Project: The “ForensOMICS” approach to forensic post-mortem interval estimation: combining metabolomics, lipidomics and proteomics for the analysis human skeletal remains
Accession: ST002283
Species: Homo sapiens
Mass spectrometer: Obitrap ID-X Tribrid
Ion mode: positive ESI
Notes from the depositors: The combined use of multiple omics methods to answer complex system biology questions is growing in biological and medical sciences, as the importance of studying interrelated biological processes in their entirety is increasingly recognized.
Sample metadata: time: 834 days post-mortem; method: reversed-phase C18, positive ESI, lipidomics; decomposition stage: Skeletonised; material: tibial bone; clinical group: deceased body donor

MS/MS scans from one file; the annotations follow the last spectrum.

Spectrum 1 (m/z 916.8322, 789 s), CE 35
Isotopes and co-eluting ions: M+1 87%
strong (>30%): 617.550 [C40H73O4+] 603.535 [C39H71O4+]
medium (5-30%): 95.085 [C7H11+] 619.567 [C40H75O4+]
weak (<5%): 121.101 [C9H13+] 135.117 [C10H15+] 265.252 [C18H33O+] 601.519 [C39H69O4+] 589.519 [C38H69O4+] 97.101 109.101 615.536
Spectrum 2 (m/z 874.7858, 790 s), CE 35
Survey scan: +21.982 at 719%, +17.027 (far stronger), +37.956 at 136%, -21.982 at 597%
strong (>30%): 601.519 [C39H69O4+] 264.269 [C18H34N+] 577.518 [C37H69O4+] 575.502 [C37H67O4+] 278.777 618.616 [C41H80NO2+] 304.305
medium (5-30%): 128.128 125.846 126.988 109.101 [C8H13+] 95.086 [C7H11+] 97.008
Spectrum 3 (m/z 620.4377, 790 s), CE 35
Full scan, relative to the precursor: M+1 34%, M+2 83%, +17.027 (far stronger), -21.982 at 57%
strong (>30%): 89.060 [C4H9O2+] 603.411 [C32H59O10+ (loss of NH3)] 620.440 [C32H62NO10+ precursor] 133.086 227.201 [C14H27O2+] 233.190 [C16H25O+] 121.065 [C8H9O+] 277.216 [C18H29O2+]
medium (5-30%): 577.156 394.978 92.123 322.142 [C17H22O6+•] 426.440 532.022
Spectrum 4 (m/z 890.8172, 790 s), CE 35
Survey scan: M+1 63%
strong (>30%): 591.535 [C38H71O4+] 603.535 [C39H71O4+]
medium (5-30%): 589.519 [C38H69O4+] 577.519 [C37H69O4+] 605.551 [C39H73O4+] 617.551 [C40H73O4+] 95.085 [C7H11+] 265.253 [C18H33O+]
weak (<5%): 109.101 [C8H13+] 135.117 [C10H15+] 121.101 [C9H13+] 97.101
Spectrum 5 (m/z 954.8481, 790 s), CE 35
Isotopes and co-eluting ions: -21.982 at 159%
strong (>30%): 605.552 653.550 [C43H73O4+] 655.566 [C43H75O4+]
medium (5-30%): 403.488 310.766 187.918 111.987 97.877
Spectrum 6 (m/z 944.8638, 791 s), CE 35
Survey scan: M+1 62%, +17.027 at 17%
strong (>30%): 645.581 [C42H77O4+]
medium (5-30%): 95.085 [C7H11+] 423.143 435.735 509.087 274.108 232.745 109.101 [C8H13+] 195.215 250.983 158.133 260.275
weak (<5%): 131.080 110.952
Spectrum 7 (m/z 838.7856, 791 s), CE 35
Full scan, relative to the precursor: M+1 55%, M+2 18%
strong (>30%): 567.526 566.522 553.510 552.509 538.491 539.495 580.538
medium (5-30%): 581.540 565.518 [C36H69O4+] 227.200 [C14H27O2+] 551.503 [C35H67O4+] 95.085 [C7H11+] 598.893 109.101 [C8H13+]
Spectrum 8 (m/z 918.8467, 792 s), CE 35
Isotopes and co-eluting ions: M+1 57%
strong (>30%): 619.562 604.539 618.554 605.543
medium (5-30%): 645.580 [C42H77O4+] 617.548 [C40H73O4+] 603.533 [C39H71O4+] 621.572 95.086 [C7H11+] 602.527 [C39H70O4+•] 551.861 733.338 835.692 706.072

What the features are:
1 (916.8322): Lipid: TG 55:3 (C58H106O6, [M+NH4]+). Sum composition; the individual chains are not resolved.
2 (874.7858): Composition C55H104NO6+; not identified further. Class: Glycerolipids. Estimated probability 1.00.
3 (620.4377): C32H62NO10+; most likely C32H58O10 as [M+NH4]+. No structure assigned. Estimated probability 0.93.
Ranked candidates for C32H58O10 [M+NH4]+: Igepal CA, CC(C)(C)CC(C)(C)c1ccc(OCCOCCOCCOCCOCCOCCOCCOCCOCCO)cc1 (29%); CCCCCCCCc1ccc(OCCOCCOCCOCCOCCOCCOCCOCCOCCO)cc1 (17%); CCCCCCCCc1ccccc1OCCOCCOCCOCCOCCOCCOCCOCCOCCO (3%); not listed (51%)
4 (890.8172): Lipid: TG 53:2 (C56H104O6, [M+NH4]+).
5 (954.8481): Composition C61H112NO6+; not identified further.
6 (944.8638): C60H114NO6+; most likely C60H110O6 as [M+NH4]+. No structure assigned. Class: Glycerolipids. Estimated probability 0.92.
Ranked candidates for C60H110O6 [M+NH4]+: CCCCCCCCC=CCCCCCCCC(=O)OCC(CC)(COC(=O)CCCCCCCC=CCCCCCCCC)COC(=O)CCCCCCCC=CCCCCCCCC (11%); not listed (89%)
7 (838.7856): triacylglycerol; TG 49:0; C52H100O6; [M+NH4]+.
8 (918.8467): Level 3: TG 55:2 | C58H108O6 | [M+NH4]+.
